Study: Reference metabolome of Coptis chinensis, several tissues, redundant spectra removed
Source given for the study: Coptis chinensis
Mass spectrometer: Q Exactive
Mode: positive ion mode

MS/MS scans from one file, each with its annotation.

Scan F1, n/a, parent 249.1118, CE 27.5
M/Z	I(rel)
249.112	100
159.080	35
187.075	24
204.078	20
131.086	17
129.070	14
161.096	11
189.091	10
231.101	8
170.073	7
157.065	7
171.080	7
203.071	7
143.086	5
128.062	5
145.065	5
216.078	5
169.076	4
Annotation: The ion is C14H17O4+.
Annotated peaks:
  128.062 C10H8+•
  129.070 C10H9+
  131.086 C10H11+
  143.086 C11H11+
  145.065 C10H9O+
  157.065 C11H9O+ (C3H8O3 lost)
  159.080 C11H11O+ (C3H6O3 lost)
  161.096 C11H13O+ (C3H4O3 lost)
  170.073 C12H10O+•
  171.080 C12H11O+ (C2H6O3 lost)
  187.075 C12H11O2+ (C2H6O2 lost)
  189.091 C12H13O2+ (C2H4O2 lost)
  203.071 C12H11O3+ (C2H6O lost)
  204.078 C12H12O3+•
  216.078 C13H12O3+•
  231.101 C14H15O3+ (H2O lost)
  249.112 C14H17O4+ (precursor)

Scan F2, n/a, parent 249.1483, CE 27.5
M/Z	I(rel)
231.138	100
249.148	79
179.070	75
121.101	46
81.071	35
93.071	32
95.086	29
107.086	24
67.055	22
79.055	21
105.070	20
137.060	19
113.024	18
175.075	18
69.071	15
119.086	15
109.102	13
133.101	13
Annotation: The ion is C15H21O3+.
Annotated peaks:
  67.055 C5H7+
  69.071 C5H9+
  79.055 C6H7+
  81.071 C6H9+
  93.071 C7H9+
  95.086 C7H11+
  105.070 C8H9+
  107.086 C8H11+
  109.102 C8H13+
  113.024 C5H5O3+
  119.086 C9H11+
  121.101 C9H13+
  133.101 C10H13+
  137.060 C8H9O2+
  175.075 C11H11O2+ (C4H10O lost)
  179.070 C10H11O3+ (C5H10 lost)
  231.138 C15H19O2+ (H2O lost)
  249.148 C15H21O3+ (precursor)

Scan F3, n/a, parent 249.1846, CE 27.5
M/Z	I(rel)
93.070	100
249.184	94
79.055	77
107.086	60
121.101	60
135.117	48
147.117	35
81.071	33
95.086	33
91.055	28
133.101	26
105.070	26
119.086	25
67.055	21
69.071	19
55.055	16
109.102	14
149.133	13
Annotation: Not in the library, but it fragments like Oxandrolone (CC12COC(=O)CC1CCC1C2CCC2(C)C1CCC2(C)O) offset by -58.0419 = -C3H6O. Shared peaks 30, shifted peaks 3. So [M+H]+ of C16H24O2. The scaffold is a hypothesis.
Annotated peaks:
  55.055 C4H7+
  67.055 C5H7+
  69.071 C5H9+
  79.055 C6H7+
  81.071 C6H9+
  91.055 C7H7+
  93.070 C7H9+
  95.086 C7H11+
  105.070 C8H9+
  107.086 C8H11+
  109.102 C8H13+
  119.086 C9H11+
  121.101 C9H13+
  133.101 C10H13+
  135.117 C10H15+
  147.117 C11H15+
  149.133 C11H17+
  249.184 C16H25O2+ (precursor)

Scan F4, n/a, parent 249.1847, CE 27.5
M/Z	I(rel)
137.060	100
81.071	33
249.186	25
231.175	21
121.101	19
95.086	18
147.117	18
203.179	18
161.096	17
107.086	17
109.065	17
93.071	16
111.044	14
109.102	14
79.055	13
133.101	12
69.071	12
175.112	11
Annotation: The ion is C16H25O2+.
Annotated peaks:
  69.071 C5H9+
  79.055 C6H7+
  81.071 C6H9+
  93.071 C7H9+
  95.086 C7H11+
  107.086 C8H11+
  109.065 C7H9O+
  109.102 C8H13+
  111.044 C6H7O2+
  121.101 C9H13+
  133.101 C10H13+
  137.060 C8H9O2+
  147.117 C11H15+
  161.096 C11H13O+ (C5H12O lost)
  175.112 C12H15O+ (C4H10O lost)
  203.179 C15H23+ (CH2O2 lost)
  231.175 C16H23O+ (H2O lost)
  249.186 C16H25O2+ (precursor)

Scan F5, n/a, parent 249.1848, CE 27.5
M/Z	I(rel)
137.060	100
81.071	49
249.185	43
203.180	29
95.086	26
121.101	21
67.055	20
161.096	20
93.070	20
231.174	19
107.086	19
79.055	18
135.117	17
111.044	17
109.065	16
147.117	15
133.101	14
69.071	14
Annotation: The ion is C16H25O2+.
Annotated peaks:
  67.055 C5H7+
  69.071 C5H9+
  79.055 C6H7+
  81.071 C6H9+
  93.070 C7H9+
  95.086 C7H11+
  107.086 C8H11+
  109.065 C7H9O+
  111.044 C6H7O2+
  121.101 C9H13+
  133.101 C10H13+
  135.117 C10H15+
  137.060 C8H9O2+
  147.117 C11H15+
  161.096 C11H13O+ (C5H12O lost)
  203.180 C15H23+ (CH2O2 lost)
  231.174 C16H23O+ (H2O lost)
  249.185 C16H25O2+ (precursor)

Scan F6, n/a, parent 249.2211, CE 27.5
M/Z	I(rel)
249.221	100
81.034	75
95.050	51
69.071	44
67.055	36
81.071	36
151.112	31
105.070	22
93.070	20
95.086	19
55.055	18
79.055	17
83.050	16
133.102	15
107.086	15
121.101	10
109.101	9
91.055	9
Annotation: The ion is C17H29O+.
Annotated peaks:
  55.055 C4H7+
  67.055 C5H7+
  69.071 C5H9+
  79.055 C6H7+
  81.034 C5H5O+
  81.071 C6H9+
  83.050 C5H7O+
  91.055 C7H7+
  93.070 C7H9+
  95.050 C6H7O+
  95.086 C7H11+
  105.070 C8H9+
  107.086 C8H11+
  109.101 C8H13+
  121.101 C9H13+
  133.102 C10H13+
  151.112 C10H15O+ (C7H14 lost)
  249.221 C17H29O+ (precursor)

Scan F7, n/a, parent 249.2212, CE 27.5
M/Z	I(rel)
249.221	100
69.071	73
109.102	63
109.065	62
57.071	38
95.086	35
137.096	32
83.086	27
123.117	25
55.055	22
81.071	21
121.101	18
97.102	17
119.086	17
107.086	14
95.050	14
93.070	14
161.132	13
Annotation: The ion is C17H29O+.
Annotated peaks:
  55.055 C4H7+
  57.071 C4H9+
  69.071 C5H9+
  81.071 C6H9+
  83.086 C6H11+
  93.070 C7H9+
  95.050 C6H7O+
  95.086 C7H11+
  97.102 C7H13+
  107.086 C8H11+
  109.065 C7H9O+
  109.102 C8H13+
  119.086 C9H11+
  121.101 C9H13+
  123.117 C9H15+
  137.096 C9H13O+
  161.132 C12H17+ (C5H12O lost)
  249.221 C17H29O+ (precursor)

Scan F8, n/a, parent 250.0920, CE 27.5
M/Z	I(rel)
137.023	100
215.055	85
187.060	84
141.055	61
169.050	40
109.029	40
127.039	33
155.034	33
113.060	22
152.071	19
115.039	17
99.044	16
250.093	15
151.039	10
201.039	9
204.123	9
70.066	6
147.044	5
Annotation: C9H16NO7+; most likely C9H12O7 as [M+NH4]+. No structure assigned.
Annotated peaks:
  99.044 C5H7O2+
  109.029 C6H5O2+
  113.060 C6H9O2+
  115.039 C5H7O3+
  127.039 C6H7O3+
  137.023 C7H5O3+
  141.055 C7H9O3+
  151.039 C8H7O3+ (CH9NO4 lost)
  152.071 C8H10NO2+ (CH6O5 lost)
  155.034 C7H7O4+ (C2H9NO3 lost)
  169.050 C8H9O4+ (CH7NO3 lost)
  187.060 C8H11O5+ (CH5NO2 lost)
  201.039 C8H9O6+ (CH7NO lost)
  215.055 C9H11O6+ (H2O + NH3 lost)
  250.093 C9H16NO7+ (precursor)

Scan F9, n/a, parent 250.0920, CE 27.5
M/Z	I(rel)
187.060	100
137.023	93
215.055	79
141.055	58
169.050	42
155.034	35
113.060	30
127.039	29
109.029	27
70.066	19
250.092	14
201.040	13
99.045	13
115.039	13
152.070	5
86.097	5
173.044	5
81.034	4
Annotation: C9H16NO7+; most likely C9H12O7 as [M+NH4]+. No structure assigned.
Annotated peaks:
  81.034 C5H5O+
  99.045 C5H7O2+
  109.029 C6H5O2+
  113.060 C6H9O2+
  115.039 C5H7O3+
  127.039 C6H7O3+
  137.023 C7H5O3+
  141.055 C7H9O3+
  152.070 C8H10NO2+ (CH6O5 lost)
  155.034 C7H7O4+ (C2H9NO3 lost)
  169.050 C8H9O4+ (CH7NO3 lost)
  173.044 C7H9O5+ (C2H7NO2 lost)
  187.060 C8H11O5+ (CH5NO2 lost)
  201.040 C8H9O6+ (CH7NO lost)
  215.055 C9H11O6+ (H2O + NH3 lost)
  250.092 C9H16NO7+ (precursor)

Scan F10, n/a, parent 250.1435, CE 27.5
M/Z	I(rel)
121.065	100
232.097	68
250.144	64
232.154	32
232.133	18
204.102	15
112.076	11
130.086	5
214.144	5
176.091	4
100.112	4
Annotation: The ion is C14H20NO3+.
Annotated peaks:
  100.112 C6H14N+
  112.076 C6H10NO+
  121.065 C8H9O+
  130.086 C6H12NO2+
  204.102 C12H14NO2+ (C2H6O lost)
  232.133 C14H18NO2+ (H2O lost)
  250.144 C14H20NO3+ (precursor)

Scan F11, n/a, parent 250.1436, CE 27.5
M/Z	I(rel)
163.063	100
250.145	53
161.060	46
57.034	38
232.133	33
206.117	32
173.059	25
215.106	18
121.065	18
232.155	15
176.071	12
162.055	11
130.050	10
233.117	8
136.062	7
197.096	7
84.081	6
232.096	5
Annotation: The ion is C14H20NO3+.
Annotated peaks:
  57.034 C3H5O+
  84.081 C5H10N+
  121.065 C8H9O+
  130.050 C5H8NO3+
  161.060 C10H9O2+ (C4H11NO lost)
  162.055 C9H8NO2+ (C5H12O lost)
  163.063 C9H9NO2+•
  173.059 C11H9O2+ (C3H11NO lost)
  176.071 C10H10NO2+ (C4H10O lost)
  197.096 C14H13O+ (2 H2O + NH3 lost)
  206.117 C12H16NO2+ (C2H4O lost)
  215.106 C14H15O2+ (H2O + NH3 lost)
  232.133 C14H18NO2+ (H2O lost)
  233.117 C14H17O3+ (NH3 lost)
  250.145 C14H20NO3+ (precursor)

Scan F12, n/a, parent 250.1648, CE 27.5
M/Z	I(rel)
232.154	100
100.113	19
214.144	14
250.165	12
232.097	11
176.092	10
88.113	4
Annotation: C11H24NO5+; most likely C11H23NO5 as [M+H]+. No structure assigned. Class: Organooxygen compounds.
Annotated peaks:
  88.113 C5H14N+
  100.113 C6H14N+
  176.092 C7H14NO4+ (C4H10O lost)
  214.144 C11H20NO3+ (2 H2O lost)
  232.154 C11H22NO4+ (H2O lost)
  250.165 C11H24NO5+ (precursor)
Candidates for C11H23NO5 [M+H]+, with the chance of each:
  3,4,5,6-tetrahydroxy-2-(pentylamino)hexanal, CCCCCNC(C=O)C(O)C(O)C(O)CO (9%)
  CC(C)CCNCC1OC(O)(CO)C(O)C1O (4%)
  CC(C)CCNC(C=O)C(O)C(O)C(O)CO (in silico) (3%)
  other (84%)

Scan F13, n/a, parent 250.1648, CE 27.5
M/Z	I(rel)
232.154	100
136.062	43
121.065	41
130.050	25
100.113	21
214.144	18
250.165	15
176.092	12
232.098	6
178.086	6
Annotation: C11H24NO5+; most likely C11H23NO5 as [M+H]+. No structure assigned.
Annotated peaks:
  100.113 C6H14N+
  121.065 C8H9O+
  130.050 C5H8NO3+
  176.092 C7H14NO4+ (C4H10O lost)
  214.144 C11H20NO3+ (2 H2O lost)
  232.154 C11H22NO4+ (H2O lost)
  250.165 C11H24NO5+ (precursor)
Candidates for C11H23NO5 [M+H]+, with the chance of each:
  3,4,5,6-tetrahydroxy-2-(pentylamino)hexanal, CCCCCNC(C=O)C(O)C(O)C(O)CO (19%)
  CC(C)CCNC(C=O)C(O)C(O)C(O)CO (in silico) (3%)
  other (78%)

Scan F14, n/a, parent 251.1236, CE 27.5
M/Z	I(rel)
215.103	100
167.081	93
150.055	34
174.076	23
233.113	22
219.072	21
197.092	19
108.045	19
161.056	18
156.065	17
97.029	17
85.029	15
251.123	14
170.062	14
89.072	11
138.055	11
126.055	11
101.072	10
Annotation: C9H19N2O6+; most likely C9H18N2O6 as [M+H]+. No structure assigned.
Annotated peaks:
  85.029 C4H5O2+
  89.072 C3H9N2O+
  97.029 C5H5O2+
  101.072 C4H9N2O+
  108.045 C6H6NO+
  126.055 C6H8NO2+
  138.055 C7H8NO2+
  150.055 C8H8NO2+
  156.065 C7H10NO3+ (C2H9NO3 lost)
  161.056 C5H9N2O4+ (C4H10O2 lost)
  167.081 C8H11N2O2+ (CH8O4 lost)
  174.076 C7H12NO4+ (C2H7NO2 lost)
  197.092 C9H13N2O3+ (3 H2O lost)
  215.103 C9H15N2O4+ (2 H2O lost)
  233.113 C9H17N2O5+ (H2O lost)
  251.123 C9H19N2O6+ (precursor)
Candidates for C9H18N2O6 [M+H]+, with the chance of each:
  NC(=O)CCNCC(=O)C(O)C(O)C(O)CO (in silico) (11%)
  NCCC(=O)NCC(=O)C(O)C(O)C(O)CO (4%)
  other (85%)

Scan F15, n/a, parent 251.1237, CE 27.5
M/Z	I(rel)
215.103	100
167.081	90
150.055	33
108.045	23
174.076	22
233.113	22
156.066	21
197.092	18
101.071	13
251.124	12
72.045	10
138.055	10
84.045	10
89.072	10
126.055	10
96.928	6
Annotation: C9H19N2O6+; most likely C9H18N2O6 as [M+H]+. No structure assigned.
Annotated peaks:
  72.045 C3H6NO+
  84.045 C4H6NO+
  89.072 C3H9N2O+
  101.071 C4H9N2O+
  108.045 C6H6NO+
  126.055 C6H8NO2+
  138.055 C7H8NO2+
  150.055 C8H8NO2+
  156.066 C7H10NO3+ (C2H9NO3 lost)
  167.081 C8H11N2O2+ (CH8O4 lost)
  174.076 C7H12NO4+ (C2H7NO2 lost)
  197.092 C9H13N2O3+ (3 H2O lost)
  215.103 C9H15N2O4+ (2 H2O lost)
  233.113 C9H17N2O5+ (H2O lost)
  251.124 C9H19N2O6+ (precursor)
Candidates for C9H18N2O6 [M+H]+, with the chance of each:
  NC(=O)CCNCC(=O)C(O)C(O)C(O)CO (in silico) (11%)
  NCCC(=O)NCC(=O)C(O)C(O)C(O)CO (4%)
  other (85%)

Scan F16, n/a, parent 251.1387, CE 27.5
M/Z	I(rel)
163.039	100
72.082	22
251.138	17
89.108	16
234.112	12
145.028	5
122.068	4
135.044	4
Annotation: Level 3: C13H18N2O3 | [M+H]+ | Caffeoyl putrescin or isomer | C(CCCN)NC(=O)C=Cc1ccc(O)c(O)c1.
Annotated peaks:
  72.082 C4H10N+
  89.108 C4H13N2+
  135.044 C8H7O2+
  163.039 C9H7O3+ (C4H12N2 lost)
  234.112 C13H16NO3+ (NH3 lost)
  251.138 C13H19N2O3+ (precursor)

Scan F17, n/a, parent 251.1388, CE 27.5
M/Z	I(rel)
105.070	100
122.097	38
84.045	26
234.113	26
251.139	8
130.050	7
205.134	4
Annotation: C13H19N2O3+; most likely C13H18N2O3 as [M+H]+. No structure assigned.
Annotated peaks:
  84.045 C4H6NO+
  105.070 C8H9+
  122.097 C8H12N+
  130.050 C5H8NO3+
  205.134 C12H17N2O+ (CH2O2 lost)
  234.113 C13H16NO3+ (NH3 lost)
  251.139 C13H19N2O3+ (precursor)
Candidates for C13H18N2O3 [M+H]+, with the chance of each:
  2-amino-5-oxo-5-(2-phenylethylamino)pentanoic acid, NC(CCC(=O)NCCc1ccccc1)C(=O)O (in silico) (23%)
  other (77%)

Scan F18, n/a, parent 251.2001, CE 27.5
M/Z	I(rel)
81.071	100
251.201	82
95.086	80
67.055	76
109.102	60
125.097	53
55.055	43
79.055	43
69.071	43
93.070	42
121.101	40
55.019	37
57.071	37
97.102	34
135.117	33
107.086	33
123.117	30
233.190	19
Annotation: The ion is C16H27O2+.
Annotated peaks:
  55.019 C3H3O+
  55.055 C4H7+
  57.071 C4H9+
  67.055 C5H7+
  69.071 C5H9+
  79.055 C6H7+
  81.071 C6H9+
  93.070 C7H9+
  95.086 C7H11+
  97.102 C7H13+
  107.086 C8H11+
  109.102 C8H13+
  121.101 C9H13+
  123.117 C9H15+
  125.097 C8H13O+
  135.117 C10H15+
  233.190 C16H25O+ (H2O lost)
  251.201 C16H27O2+ (precursor)

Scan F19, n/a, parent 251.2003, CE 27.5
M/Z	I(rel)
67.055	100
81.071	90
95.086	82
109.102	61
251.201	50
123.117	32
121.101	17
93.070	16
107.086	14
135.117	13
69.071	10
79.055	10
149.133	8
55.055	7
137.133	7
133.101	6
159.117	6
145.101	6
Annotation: The ion is C16H27O2+. Class: Fatty Acyls.
Annotated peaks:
  55.055 C4H7+
  67.055 C5H7+
  69.071 C5H9+
  79.055 C6H7+
  81.071 C6H9+
  93.070 C7H9+
  95.086 C7H11+
  107.086 C8H11+
  109.102 C8H13+
  121.101 C9H13+
  123.117 C9H15+
  133.101 C10H13+
  135.117 C10H15+
  137.133 C10H17+
  149.133 C11H17+
  251.201 C16H27O2+ (precursor)

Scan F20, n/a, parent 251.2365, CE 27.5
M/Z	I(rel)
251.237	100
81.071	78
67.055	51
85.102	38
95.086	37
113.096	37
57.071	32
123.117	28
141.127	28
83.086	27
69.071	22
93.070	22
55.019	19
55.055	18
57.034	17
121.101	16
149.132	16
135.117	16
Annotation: The ion is C17H31O+.
Annotated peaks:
  55.019 C3H3O+
  55.055 C4H7+
  57.034 C3H5O+
  57.071 C4H9+
  67.055 C5H7+
  69.071 C5H9+
  81.071 C6H9+
  83.086 C6H11+
  85.102 C6H13+
  93.070 C7H9+
  95.086 C7H11+
  113.096 C7H13O+
  121.101 C9H13+
  123.117 C9H15+
  135.117 C10H15+
  141.127 C9H17O+
  149.132 C11H17+
  251.237 C17H31O+ (precursor)

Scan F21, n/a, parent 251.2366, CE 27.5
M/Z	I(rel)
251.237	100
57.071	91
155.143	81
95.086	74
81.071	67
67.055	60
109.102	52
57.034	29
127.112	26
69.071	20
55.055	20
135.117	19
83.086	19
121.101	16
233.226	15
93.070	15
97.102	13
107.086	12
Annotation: The ion is C17H31O+.
Annotated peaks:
  55.055 C4H7+
  57.034 C3H5O+
  57.071 C4H9+
  67.055 C5H7+
  69.071 C5H9+
  81.071 C6H9+
  83.086 C6H11+
  93.070 C7H9+
  95.086 C7H11+
  97.102 C7H13+
  107.086 C8H11+
  109.102 C8H13+
  121.101 C9H13+
  127.112 C8H15O+
  135.117 C10H15+
  155.143 C10H19O+ (C7H12 lost)
  233.226 C17H29+ (H2O lost)
  251.237 C17H31O+ (precursor)

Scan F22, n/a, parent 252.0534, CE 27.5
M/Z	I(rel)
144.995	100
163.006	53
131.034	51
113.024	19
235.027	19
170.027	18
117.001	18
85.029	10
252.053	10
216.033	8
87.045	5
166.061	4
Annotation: C8H14NO6S+; most likely C8H13NO6S as [M+H]+. No structure assigned.
Annotated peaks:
  85.029 C4H5O2+
  87.045 C4H7O2+
  113.024 C5H5O3+
  117.001 C4H5O2S+
  131.034 C5H7O4+
  144.995 C5H5O3S+
  163.006 C5H7O4S+ (C3H7NO2 lost)
  170.027 C7H8NO2S+ (CH6O4 lost)
  216.033 C8H10NO4S+ (2 H2O lost)
  235.027 C8H11O6S+ (NH3 lost)
  252.053 C8H14NO6S+ (precursor)
Candidates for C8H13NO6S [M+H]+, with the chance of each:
  2-[(2R)-2-amino-2-carboxyethyl]sulfanylpentanedioic acid, NC(CSC(CCC(=O)O)C(=O)O)C(=O)O (42%)
  NC(CSCC(CC(=O)O)C(=O)O)C(=O)O (25%)
  3-[(2R)-2-amino-2-carboxyethyl]sulfanylpentanedioic acid, NC(CSC(CC(=O)O)CC(=O)O)C(=O)O (9%)
  other (24%)

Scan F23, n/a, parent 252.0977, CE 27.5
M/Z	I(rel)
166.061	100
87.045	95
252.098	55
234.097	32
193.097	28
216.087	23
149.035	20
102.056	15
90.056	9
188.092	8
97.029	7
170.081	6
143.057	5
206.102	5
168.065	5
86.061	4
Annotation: C11H14N3O4+; most likely C11H13N3O4 as [M+H]+. No structure assigned.
Annotated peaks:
  86.061 C4H8NO+
  87.045 C4H7O2+
  90.056 C3H8NO2+
  97.029 C5H5O2+
  102.056 C4H8NO2+
  149.035 C7H5N2O2+
  166.061 C7H8N3O2+ (C4H6O2 lost)
  170.081 C8H12NO3+ (C3H2N2O lost)
  193.097 C10H13N2O2+ (CHNO2 lost)
  252.098 C11H14N3O4+ (precursor)

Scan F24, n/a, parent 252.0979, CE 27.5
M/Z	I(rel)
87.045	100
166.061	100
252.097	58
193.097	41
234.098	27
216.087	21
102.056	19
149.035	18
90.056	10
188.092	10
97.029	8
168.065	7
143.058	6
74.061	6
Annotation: C11H14N3O4+; most likely C11H13N3O4 as [M+H]+. No structure assigned.
Annotated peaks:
  74.061 C3H8NO+
  87.045 C4H7O2+
  90.056 C3H8NO2+
  97.029 C5H5O2+
  102.056 C4H8NO2+
  149.035 C7H5N2O2+
  166.061 C7H8N3O2+ (C4H6O2 lost)
  193.097 C10H13N2O2+ (CHNO2 lost)
  252.097 C11H14N3O4+ (precursor)

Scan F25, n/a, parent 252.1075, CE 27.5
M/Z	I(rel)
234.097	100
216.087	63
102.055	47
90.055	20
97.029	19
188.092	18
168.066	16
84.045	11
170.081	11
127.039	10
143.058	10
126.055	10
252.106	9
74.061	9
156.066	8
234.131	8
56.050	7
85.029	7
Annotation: C9H18NO7+; most likely C9H17NO7 as [M+H]+. No structure assigned. Class: Carboxylic acids and derivatives.
Annotated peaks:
  56.050 C3H6N+
  74.061 C3H8NO+
  84.045 C4H6NO+
  85.029 C4H5O2+
  90.055 C3H8NO2+
  97.029 C5H5O2+
  102.055 C4H8NO2+
  126.055 C6H8NO2+
  127.039 C6H7O3+
  156.066 C7H10NO3+ (C2H8O4 lost)
  168.066 C8H10NO3+ (CH8O4 lost)
  170.081 C8H12NO3+ (CH6O4 lost)
  188.092 C8H14NO4+ (CH2O2 + H2O lost)
  216.087 C9H14NO5+ (2 H2O lost)
  234.097 C9H16NO6+ (H2O lost)
  252.106 C9H18NO7+ (precursor)
Candidates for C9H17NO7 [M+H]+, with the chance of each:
  N-(1-Deoxy-1-fructosyl)alanine, CC(NCC1(O)OC(CO)C(O)C1O)C(=O)O (17%)
  N-(1-deoxy-fructopyranos-1-yl)-alanine betaine, CC(NCC1(O)OCC(O)C(O)C1O)C(=O)O (11%)
  CC(NCC(=O)C(O)C(O)C(O)CO)C(=O)O (6%)
  CC(NC(C=O)C(O)C(O)C(O)CO)C(=O)O (4%)
  CC(NC1(CO)OCC(O)C(O)C1O)C(=O)O (4%)
  other (58%)

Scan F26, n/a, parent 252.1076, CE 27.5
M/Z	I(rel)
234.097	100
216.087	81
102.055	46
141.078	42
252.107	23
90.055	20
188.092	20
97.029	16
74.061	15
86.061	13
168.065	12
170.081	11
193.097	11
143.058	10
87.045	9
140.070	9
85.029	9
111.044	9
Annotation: C9H18NO7+; most likely C9H17NO7 as [M+H]+. No structure assigned. Class: Carboxylic acids and derivatives.
Annotated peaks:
  74.061 C3H8NO+
  85.029 C4H5O2+
  86.061 C4H8NO+
  87.045 C4H7O2+
  90.055 C3H8NO2+
  97.029 C5H5O2+
  102.055 C4H8NO2+
  111.044 C6H7O2+
  140.070 C7H10NO2+
  168.065 C8H10NO3+ (CH8O4 lost)
  170.081 C8H12NO3+ (CH6O4 lost)
  188.092 C8H14NO4+ (CH2O2 + H2O lost)
  216.087 C9H14NO5+ (2 H2O lost)
  234.097 C9H16NO6+ (H2O lost)
  252.107 C9H18NO7+ (precursor)
Candidates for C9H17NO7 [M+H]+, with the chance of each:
  N-(1-Deoxy-1-fructosyl)alanine, CC(NCC1(O)OC(CO)C(O)C1O)C(=O)O (17%)
  N-(1-deoxy-fructopyranos-1-yl)-alanine betaine, CC(NCC1(O)OCC(O)C(O)C1O)C(=O)O (11%)
  CC(NCC(=O)C(O)C(O)C(O)CO)C(=O)O (6%)
  CC(NC(C=O)C(O)C(O)C(O)CO)C(=O)O (4%)
  CC(NC1(CO)OCC(O)C(O)C1O)C(=O)O (4%)
  other (58%)

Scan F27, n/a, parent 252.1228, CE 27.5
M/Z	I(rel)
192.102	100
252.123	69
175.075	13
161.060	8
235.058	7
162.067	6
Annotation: C13H18NO4+; most likely C13H17NO4 as [M+H]+. No structure assigned.
Annotated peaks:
  161.060 C10H9O2+ (C3H9NO2 lost)
  175.075 C11H11O2+ (C2H7NO2 lost)
  192.102 C11H14NO2+ (C2H4O2 lost)
  252.123 C13H18NO4+ (precursor)
Candidates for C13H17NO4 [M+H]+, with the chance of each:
  COc1cc2c(cc1O)C(CC(=O)O)N(C)CC2 (in silico) (8%)
  COc1cc2c(cc1O)C(C)(CC(=O)O)NCC2 (7%)
  COc1cc2c(cc1O)CCN(C)C2CC(=O)O (in silico) (3%)
  other (82%)

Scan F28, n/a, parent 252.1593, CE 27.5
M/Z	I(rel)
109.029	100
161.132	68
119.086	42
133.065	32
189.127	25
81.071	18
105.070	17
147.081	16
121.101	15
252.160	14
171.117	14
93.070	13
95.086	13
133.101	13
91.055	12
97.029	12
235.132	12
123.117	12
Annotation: The ion is C14H22NO3+.
Annotated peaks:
  81.071 C6H9+
  91.055 C7H7+
  93.070 C7H9+
  95.086 C7H11+
  97.029 C5H5O2+
  105.070 C8H9+
  109.029 C6H5O2+
  119.086 C9H11+
  121.101 C9H13+
  123.117 C9H15+
  133.065 C9H9O+
  133.101 C10H13+
  147.081 C10H11O+
  161.132 C12H17+ (C2H5NO3 lost)
  171.117 C13H15+ (CH7NO3 lost)
  189.127 C13H17O+ (CH5NO2 lost)
  252.160 C14H22NO3+ (precursor)

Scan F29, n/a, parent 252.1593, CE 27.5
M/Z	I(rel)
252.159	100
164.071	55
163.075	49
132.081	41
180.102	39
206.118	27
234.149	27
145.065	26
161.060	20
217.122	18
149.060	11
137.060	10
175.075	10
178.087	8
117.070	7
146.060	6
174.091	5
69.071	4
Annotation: C14H22NO3+; most likely C14H21NO3 as [M+H]+. No structure assigned.
Annotated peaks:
  69.071 C5H9+
  117.070 C9H9+
  132.081 C9H10N+
  137.060 C8H9O2+
  149.060 C9H9O2+
  163.075 C10H11O2+ (C4H11NO lost)
  164.071 C9H10NO2+ (C5H12O lost)
  174.091 C11H12NO+ (C3H10O2 lost)
  175.075 C11H11O2+ (C3H11NO lost)
  178.087 C10H12NO2+ (C4H10O lost)
  180.102 C10H14NO2+ (C4H8O lost)
  206.118 C12H16NO2+ (C2H6O lost)
  217.122 C14H17O2+ (H2O + NH3 lost)
  234.149 C14H20NO2+ (H2O lost)
  252.159 C14H22NO3+ (precursor)
Candidates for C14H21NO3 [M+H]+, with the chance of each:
  CC(C)C(O)CC1NCCc2cc(O)c(O)cc21 (in silico) (11%)
  1-(aminomethyl)-3-butyl-3,4-dihydro-1H-isochromene-5,6-diol, CCCCC1Cc2c(ccc(O)c2O)C(CN)O1 (3%)
  CCCC(O)CC1NCCc2cc(O)c(O)cc21 (in silico) (3%)
  other (83%)
